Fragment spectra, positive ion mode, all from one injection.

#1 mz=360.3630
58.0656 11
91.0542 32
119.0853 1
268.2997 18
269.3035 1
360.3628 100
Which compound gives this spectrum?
Ion formula C25H46N+; adduct and structure open. Estimated probability 1.00. Eluted at 7.6 min.
Fragment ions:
  58.0656 = C3H8N+
  91.0542 = C7H7+
  268.2997 = C18H38N+ (C7H8 lost)
  360.3628 = C25H46N+ precursor

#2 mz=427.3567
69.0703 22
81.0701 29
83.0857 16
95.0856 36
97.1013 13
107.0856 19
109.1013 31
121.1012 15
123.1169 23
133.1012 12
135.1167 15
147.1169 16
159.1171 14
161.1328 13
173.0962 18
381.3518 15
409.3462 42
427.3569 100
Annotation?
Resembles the [M+H-H2O]+ spectrum of 7alpha-Hydroxycholesterol (CC(C)CCCC(C)C1CCC2C3C(O)C=C4CC(O)CCC4(C)C3CCC12C, m/z 385.3465); the precursor differs by +C2H2O. That gives C29H47O2+. The formula is firmer than the structure. Eluted at 6.1 min.
Fragment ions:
  69.0703 = C5H9+
  81.0701 = C6H9+
  83.0857 = C6H11+
  95.0856 = C7H11+
  97.1013 = C7H13+
  107.0856 = C8H11+
  109.1013 = C8H13+
  123.1169 = C9H15+
  133.1012 = C10H13+
  135.1167 = C10H15+
  147.1169 = C11H15+
  159.1171 = C12H15+
  161.1328 = C12H17+
  173.0962 = C12H13O+
  409.3462 = C29H45O+ (H2O lost)
  427.3569 = C29H47O2+ precursor

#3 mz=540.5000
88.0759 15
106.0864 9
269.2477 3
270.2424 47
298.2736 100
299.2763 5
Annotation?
Best ion formula, uncertain: C33H66NO4+. Estimated probability 0.80. Eluted at 7.6 min.
Fragment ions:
  88.0759 = C4H10NO+
  106.0864 = C4H12NO2+
  270.2424 = C16H32NO2+
  298.2736 = C18H36NO2+

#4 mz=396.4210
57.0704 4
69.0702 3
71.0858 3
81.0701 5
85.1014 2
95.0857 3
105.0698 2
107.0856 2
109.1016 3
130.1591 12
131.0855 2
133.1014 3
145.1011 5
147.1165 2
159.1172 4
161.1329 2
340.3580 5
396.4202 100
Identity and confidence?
Likely formula C26H53NO ([M+H]+, ion C26H54NO+). Estimated probability 0.97. Eluted at 7.4 min.
Chance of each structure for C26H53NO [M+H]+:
  0.20 N,N-dibutyloctadecanamide, CCCCCCCCCCCCCCCCCC(=O)N(CCCC)CCCC
  0.04 N,N-bis(2-methylpropyl)octadecanamide, CCCCCCCCCCCCCCCCCC(=O)N(CC(C)C)CC(C)C
  0.76 none of these
Fragment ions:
  57.0704 = C4H9+
  69.0702 = C5H9+
  71.0858 = C5H11+
  81.0701 = C6H9+
  85.1014 = C6H13+
  95.0857 = C7H11+
  107.0856 = C8H11+
  109.1016 = C8H13+
  130.1591 = C8H20N+
  340.3580 = C22H46NO+ (C4H8 lost)
  396.4202 = C26H54NO+ precursor

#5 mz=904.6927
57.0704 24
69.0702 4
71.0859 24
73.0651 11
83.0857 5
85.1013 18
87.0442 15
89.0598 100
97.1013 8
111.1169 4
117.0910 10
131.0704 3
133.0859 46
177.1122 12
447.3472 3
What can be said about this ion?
Likely formula C46H94O15 ([M+NH4]+, ion C46H98NO15+). Estimated probability 0.94. Eluted at 6.2 min.
Chance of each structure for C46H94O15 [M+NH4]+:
  0.49 CCCCCCCCCCCCCCCCCCOCCOCCOCCOCCOCCOCCOCCOCCOCCOCCOCCOCCOCCOCCO
  0.51 none of these
Fragment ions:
  57.0704 = C4H9+
  69.0702 = C5H9+
  71.0859 = C5H11+
  73.0651 = C4H9O+
  83.0857 = C6H11+
  85.1013 = C6H13+
  87.0442 = C4H7O2+
  89.0598 = C4H9O2+
  97.1013 = C7H13+
  111.1169 = C8H15+
  117.0910 = C6H13O2+
  133.0859 = C6H13O3+
  177.1122 = C8H17O4+

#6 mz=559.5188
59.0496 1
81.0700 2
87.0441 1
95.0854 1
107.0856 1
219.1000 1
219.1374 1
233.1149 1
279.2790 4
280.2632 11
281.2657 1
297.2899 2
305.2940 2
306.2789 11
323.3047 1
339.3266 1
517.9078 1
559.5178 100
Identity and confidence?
Ion formula C34H68N2NaO2+; adduct and structure open. This ion alone may not settle the call. Estimated probability 0.93. Eluted at 7.0 min.
Fragment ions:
  59.0496 = C3H7O+
  81.0700 = C6H9+
  87.0441 = C4H7O2+
  95.0854 = C7H11+
  107.0856 = C8H11+
  280.2632 = C18H34NO+
  297.2899 = C18H37N2O+
  306.2789 = C20H36NO+
  339.3266 = C22H43O2+
  559.5178 = C34H68N2NaO2+ precursor

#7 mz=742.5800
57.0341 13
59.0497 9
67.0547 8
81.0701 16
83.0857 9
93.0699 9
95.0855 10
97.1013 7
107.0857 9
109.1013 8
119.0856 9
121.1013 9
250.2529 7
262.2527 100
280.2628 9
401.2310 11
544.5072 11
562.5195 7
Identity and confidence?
[M+H]+ of HexCer 36:2;O3, C42H79NO9. Estimated probability 0.91. Eluted at 6.9 min.
Fragment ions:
  57.0341 = C3H5O+
  59.0497 = C3H7O+
  67.0547 = C5H7+
  81.0701 = C6H9+
  83.0857 = C6H11+
  93.0699 = C7H9+
  95.0855 = C7H11+
  97.1013 = C7H13+
  107.0857 = C8H11+
  109.1013 = C8H13+
  119.0856 = C9H11+
  250.2529 = C17H32N+
  262.2527 = C18H32N+
  280.2628 = C18H34NO+
  401.2310 = C24H33O5+
  544.5072 = C36H66NO2+
  562.5195 = C36H68NO3+

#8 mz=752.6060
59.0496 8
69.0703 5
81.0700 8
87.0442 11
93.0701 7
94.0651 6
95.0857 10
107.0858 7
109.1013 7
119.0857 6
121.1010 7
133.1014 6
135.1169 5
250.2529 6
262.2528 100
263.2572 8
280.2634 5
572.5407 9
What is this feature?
Ion formula C44H82NO8+; adduct and structure open. Estimated probability 1.00. Eluted at 7.3 min.
Fragment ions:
  59.0496 = C3H7O+
  69.0703 = C5H9+
  81.0700 = C6H9+
  87.0442 = C4H7O2+
  93.0701 = C7H9+
  94.0651 = C6H8N+
  95.0857 = C7H11+
  107.0858 = C8H11+
  109.1013 = C8H13+
  119.0857 = C9H11+
  133.1014 = C10H13+
  135.1169 = C10H15+
  250.2529 = C17H32N+
  262.2528 = C18H32N+
  280.2634 = C18H34NO+
  572.5407 = C38H70NO2+

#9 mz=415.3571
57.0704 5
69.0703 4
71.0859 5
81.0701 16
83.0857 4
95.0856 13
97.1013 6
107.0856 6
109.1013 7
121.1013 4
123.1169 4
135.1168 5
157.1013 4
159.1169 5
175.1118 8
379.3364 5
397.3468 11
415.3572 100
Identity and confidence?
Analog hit: cholestan-6-oxo-3,5-diol (LMST01010126) | CC(C)CCCC(C)C1CCC2C3CC(=O)C4(O)CC(O)CCC4(C)C3CCC12C | [M+H-H2O]+ | delta +14.0157 | +CH2. That gives C28H47O2+. Most simply one more CH2 (methylated form or homolog), position undetermined. The formula is firmer than the structure. Eluted at 6.2 min.
Fragment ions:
  57.0704 = C4H9+
  69.0703 = C5H9+
  71.0859 = C5H11+
  81.0701 = C6H9+
  83.0857 = C6H11+
  95.0856 = C7H11+
  97.1013 = C7H13+
  107.0856 = C8H11+
  109.1013 = C8H13+
  123.1169 = C9H15+
  135.1168 = C10H15+
  157.1013 = C12H13+
  159.1169 = C12H15+
  175.1118 = C12H15O+
  379.3364 = C28H43+ (2 H2O lost)
  397.3468 = C28H45O+ (H2O lost)
  415.3572 = C28H47O2+ precursor

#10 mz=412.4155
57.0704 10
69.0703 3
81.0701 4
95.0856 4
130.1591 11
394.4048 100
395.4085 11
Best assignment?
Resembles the [M+H]+ spectrum of 3-hydroxyoctadecanoyl amylamine (CCCCCCCCCCCCCCCC(O)CC(=O)NCCCCC, m/z 370.3680); the precursor differs by +C3H6. Likely C26H53NO2, observed as [M+H]+. Treat the relationship as a lead only. Eluted at 6.0 min.
Fragment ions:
  57.0704 = C4H9+
  69.0703 = C5H9+
  81.0701 = C6H9+
  95.0856 = C7H11+
  130.1591 = C8H20N+
  394.4048 = C26H52NO+ (H2O lost)

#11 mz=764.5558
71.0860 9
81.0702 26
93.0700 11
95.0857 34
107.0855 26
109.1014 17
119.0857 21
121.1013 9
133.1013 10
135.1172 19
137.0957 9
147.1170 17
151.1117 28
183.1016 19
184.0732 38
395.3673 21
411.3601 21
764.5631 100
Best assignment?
[M+H]+ of PC O-36:6, C44H78NO7P (rule-based lipid annotation). Eluted at 6.7 min.
Fragment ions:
  71.0860 = C5H11+
  81.0702 = C6H9+
  93.0700 = C7H9+
  95.0857 = C7H11+
  107.0855 = C8H11+
  109.1014 = C8H13+
  119.0857 = C9H11+
  133.1013 = C10H13+
  135.1172 = C10H15+
  137.0957 = C9H13O+
  147.1170 = C11H15+
  151.1117 = C10H15O+
  183.1016 = C10H15O3+
  184.0732 = C5H15NO4P+
  395.3673 = C29H47+
  411.3601 = C29H47O+
  764.5631 = C44H79NO7P+ precursor

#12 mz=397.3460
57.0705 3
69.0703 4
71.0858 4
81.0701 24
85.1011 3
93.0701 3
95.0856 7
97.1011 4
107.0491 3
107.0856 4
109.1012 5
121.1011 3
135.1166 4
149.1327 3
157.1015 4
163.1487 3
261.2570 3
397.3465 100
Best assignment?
Likely formula C28H44O ([M+H]+, ion C28H45O+). Estimated probability 0.76. Eluted at 7.0 min.
Chance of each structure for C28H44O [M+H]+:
  0.10 campesta-3,5-dien-7-one, CC(C)C(C)CCC(C)C1CCC2C3C(=O)C=C4C=CCCC4(C)C3CCC12C
  0.90 none of these
Fragment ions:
  57.0705 = C4H9+
  69.0703 = C5H9+
  71.0858 = C5H11+
  81.0701 = C6H9+
  85.1011 = C6H13+
  93.0701 = C7H9+
  95.0856 = C7H11+
  97.1011 = C7H13+
  107.0491 = C7H7O+
  107.0856 = C8H11+
  109.1012 = C8H13+
  135.1166 = C10H15+
  149.1327 = C11H17+
  157.1015 = C12H13+
  163.1487 = C12H19+
  261.2570 = C19H33+
  397.3465 = C28H45O+ precursor

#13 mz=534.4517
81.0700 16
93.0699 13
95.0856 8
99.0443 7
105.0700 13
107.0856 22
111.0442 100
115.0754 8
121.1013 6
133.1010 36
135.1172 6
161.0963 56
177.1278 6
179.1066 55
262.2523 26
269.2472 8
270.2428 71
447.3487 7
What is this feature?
Ion formula C33H60NO4+; adduct and structure open. Estimated probability 0.93. Eluted at 6.8 min.
Fragment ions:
  81.0700 = C6H9+
  93.0699 = C7H9+
  95.0856 = C7H11+
  99.0443 = C5H7O2+
  105.0700 = C8H9+
  107.0856 = C8H11+
  111.0442 = C6H7O2+
  115.0754 = C6H11O2+
  133.1010 = C10H13+
  135.1172 = C10H15+
  161.0963 = C11H13O+
  177.1278 = C12H17O+
  179.1066 = C11H15O2+
  262.2523 = C18H32N+
  269.2472 = C17H33O2+
  270.2428 = C16H32NO2+
  447.3487 = C28H47O4+ (C5H13N lost)

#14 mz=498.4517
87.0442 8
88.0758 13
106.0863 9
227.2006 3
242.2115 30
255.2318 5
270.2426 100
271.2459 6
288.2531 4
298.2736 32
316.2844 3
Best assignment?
Ion formula C30H60NO4+; adduct and structure open. Estimated probability 0.98. Eluted at 6.6 min.
Fragment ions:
  87.0442 = C4H7O2+
  88.0758 = C4H10NO+
  106.0863 = C4H12NO2+
  242.2115 = C14H28NO2+
  255.2318 = C16H31O2+
  270.2426 = C16H32NO2+
  298.2736 = C18H36NO2+

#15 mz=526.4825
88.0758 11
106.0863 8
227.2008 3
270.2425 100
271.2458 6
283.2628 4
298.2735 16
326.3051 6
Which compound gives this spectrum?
Ion formula C32H64NO4+; adduct and structure open. Estimated probability 1.00. Eluted at 7.2 min.
Fragment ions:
  88.0758 = C4H10NO+
  106.0863 = C4H12NO2+
  270.2425 = C16H32NO2+
  298.2735 = C18H36NO2+
  326.3051 = C20H40NO2+

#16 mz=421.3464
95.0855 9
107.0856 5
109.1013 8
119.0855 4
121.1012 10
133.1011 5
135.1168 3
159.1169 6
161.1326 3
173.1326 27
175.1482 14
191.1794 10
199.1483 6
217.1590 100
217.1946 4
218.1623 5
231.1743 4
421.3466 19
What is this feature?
Ion formula C30H45O+; adduct and structure open. Estimated probability 0.98. Eluted at 6.3 min.
Fragment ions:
  95.0855 = C7H11+
  107.0856 = C8H11+
  109.1013 = C8H13+
  119.0855 = C9H11+
  133.1011 = C10H13+
  159.1169 = C12H15+
  173.1326 = C13H17+
  175.1482 = C13H19+
  191.1794 = C14H23+
  199.1483 = C15H19+
  217.1590 = C15H21O+
  421.3466 = C30H45O+ precursor

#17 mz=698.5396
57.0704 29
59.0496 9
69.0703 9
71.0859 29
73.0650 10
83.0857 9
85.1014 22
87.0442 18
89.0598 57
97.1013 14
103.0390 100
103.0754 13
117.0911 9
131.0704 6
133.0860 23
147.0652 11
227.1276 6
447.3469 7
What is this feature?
Likely formula C36H72O11 ([M+NH4]+, ion C36H76NO11+). Estimated probability 0.96. Eluted at 6.1 min.
Chance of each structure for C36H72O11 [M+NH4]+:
  0.49 CCCCCCCCCCCCCCCCCCOCCOCCOCCOCCOCCOCCOCCOCCOCC(=O)O
  0.51 none of these
Fragment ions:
  57.0704 = C4H9+
  59.0496 = C3H7O+
  69.0703 = C5H9+
  71.0859 = C5H11+
  73.0650 = C4H9O+
  83.0857 = C6H11+
  85.1014 = C6H13+
  87.0442 = C4H7O2+
  89.0598 = C4H9O2+
  97.1013 = C7H13+
  103.0390 = C4H7O3+
  103.0754 = C5H11O2+
  117.0911 = C6H13O2+
  131.0704 = C6H11O3+
  133.0860 = C6H13O3+
  147.0652 = C6H11O4+
  227.1276 = C12H19O4+

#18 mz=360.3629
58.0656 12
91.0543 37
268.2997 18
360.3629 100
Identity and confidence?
Cetalkonium, CCCCCCCCCCCCCCCC[N+](C)(C)Cc1ccccc1 or a close isomer (C25H46N, [M]+). Class: Benzene and substituted derivatives. Estimated probability 0.97. Eluted at 7.1 min.
Chance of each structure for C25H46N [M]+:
  0.97 Cetalkonium, CCCCCCCCCCCCCCCC[N+](C)(C)Cc1ccccc1
  0.03 none of these
Fragment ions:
  58.0656 = C3H8N+
  91.0543 = C7H7+
  268.2997 = C18H38N+ (C7H8 lost)
  360.3629 = C25H46N+ precursor

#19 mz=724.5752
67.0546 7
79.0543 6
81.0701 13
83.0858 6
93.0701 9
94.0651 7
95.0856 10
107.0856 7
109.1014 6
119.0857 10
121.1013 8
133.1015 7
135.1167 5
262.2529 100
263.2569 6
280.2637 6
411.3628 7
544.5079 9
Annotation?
C42H77NO8, [M+H]+: HexCer 18:2;O2/18:1 or an isomer (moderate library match). Eluted at 6.7 min.
Fragment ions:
  93.0701 = C7H9+
  94.0651 = C6H8N+
  95.0856 = C7H11+
  107.0856 = C8H11+
  109.1014 = C8H13+
  119.0857 = C9H11+
  133.1015 = C10H13+
  135.1167 = C10H15+
  262.2529 = C18H32N+
  280.2637 = C18H34NO+
  544.5079 = C36H66NO2+

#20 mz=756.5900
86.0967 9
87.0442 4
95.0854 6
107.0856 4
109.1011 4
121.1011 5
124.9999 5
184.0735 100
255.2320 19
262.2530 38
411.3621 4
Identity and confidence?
Best ion formula, uncertain: C43H83NO7P+. Estimated probability 0.83. Eluted at 7.0 min.
Fragment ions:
  86.0967 = C5H12N+
  95.0854 = C7H11+
  124.9999 = C2H6O4P+
  184.0735 = C5H15NO4P+
  255.2320 = C16H31O2+
  262.2530 = C18H32N+

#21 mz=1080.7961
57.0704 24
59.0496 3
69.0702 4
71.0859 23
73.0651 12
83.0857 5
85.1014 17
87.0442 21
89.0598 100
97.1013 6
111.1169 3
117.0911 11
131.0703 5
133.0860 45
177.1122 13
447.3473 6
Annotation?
Likely formula C54H110O19 ([M+NH4]+, ion C54H114NO19+). Class: Organooxygen compounds. Estimated probability 0.94. Eluted at 6.1 min.
Chance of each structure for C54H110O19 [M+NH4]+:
  0.44 CCCCCCCCCCCCCCCCCCOCCOCCOCCOCCOCCOCCOCCOCCOCCOCCOCCOCCOCCOCCOCCOCCOCCOCCO
  0.56 none of these
Fragment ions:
  57.0704 = C4H9+
  71.0859 = C5H11+
  73.0651 = C4H9O+
  83.0857 = C6H11+
  85.1014 = C6H13+
  87.0442 = C4H7O2+
  89.0598 = C4H9O2+
  97.1013 = C7H13+
  117.0911 = C6H13O2+
  131.0703 = C6H11O3+
  133.0860 = C6H13O3+
  177.1122 = C8H17O4+
  447.3473 = C28H47O4+

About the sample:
Organism or sample type: Homo sapiens
MS platform: Q Exactive
Extract: ethanol-water (9:1)
Material: arm skin
Method: C18 positive ESI, Q Exactive
Clinical group: healthy
Dataset: Amerindians UrbanizationGradient
Repository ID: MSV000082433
